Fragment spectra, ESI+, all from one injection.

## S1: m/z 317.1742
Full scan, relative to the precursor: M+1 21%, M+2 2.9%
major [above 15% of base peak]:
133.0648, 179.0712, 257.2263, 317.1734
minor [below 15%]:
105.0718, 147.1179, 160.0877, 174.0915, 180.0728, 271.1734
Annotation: Composition C19H25O4+; not identified further. Estimated probability 0.95. RT 7.6 min. Collision energy 15.
Assigned peaks: 317.1734: precursor; 179.0712: C10H11O3+; 147.1179: C11H15+; 133.0648: C9H9O+

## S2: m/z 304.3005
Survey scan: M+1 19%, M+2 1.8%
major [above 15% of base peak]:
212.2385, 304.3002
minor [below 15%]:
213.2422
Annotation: [M]+ of C21H38N: Benzododecinium, CCCCCCCCCCCC[N+](C)(C)Cc1ccccc1, or an isomer much like it. Estimated probability 0.95. RT 7.8 min. Collision energy 15.
Possible structures for C21H38N [M]+ (probability): Benzododecinium, CCCCCCCCCCCC[N+](C)(C)Cc1ccccc1 0.95; something else 0.05
Assigned peaks: 304.3002: precursor; 212.2385: C14H30N+

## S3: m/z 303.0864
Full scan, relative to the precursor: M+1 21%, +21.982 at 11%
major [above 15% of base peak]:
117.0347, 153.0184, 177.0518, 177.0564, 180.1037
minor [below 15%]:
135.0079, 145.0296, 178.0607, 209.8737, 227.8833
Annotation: Composition C16H15O6+; not identified further. Estimated probability 1.00. RT 4.8 min. Collision energy 15.
Possible structures for C16H14O6 [M+H]+ (probability): COc1ccc(C=CC(=O)c2c(O)cc(O)cc2O)cc1O 0.08; homoeriodictyol chalcone, COc1cc(C=CC(=O)c2c(O)cc(O)cc2O)ccc1O 0.08; something else 0.84
Assigned peaks: 153.0184: C7H5O4+; 145.0296: C9H5O2+; 117.0347: C8H5O+

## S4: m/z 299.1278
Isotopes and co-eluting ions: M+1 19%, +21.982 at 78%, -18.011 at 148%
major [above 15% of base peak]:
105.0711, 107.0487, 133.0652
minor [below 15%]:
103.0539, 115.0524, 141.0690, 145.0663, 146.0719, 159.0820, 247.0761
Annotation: Level 3: C18H18O4 | [M+H]+ | Enterolactone or isomer | O=C1OCC(Cc2cccc(O)c2)C1Cc1cccc(O)c1. RT 5.1 min. Collision energy 15.
Assigned peaks: 247.0761: C17H11O2+; 159.0820: C11H11O+; 145.0663: C10H9O+; 141.0690: C11H9+; 133.0652: C9H9O+; 107.0487: C7H7O+; 105.0711: C8H9+

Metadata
MS platform: Waters SYNAPT G2-S
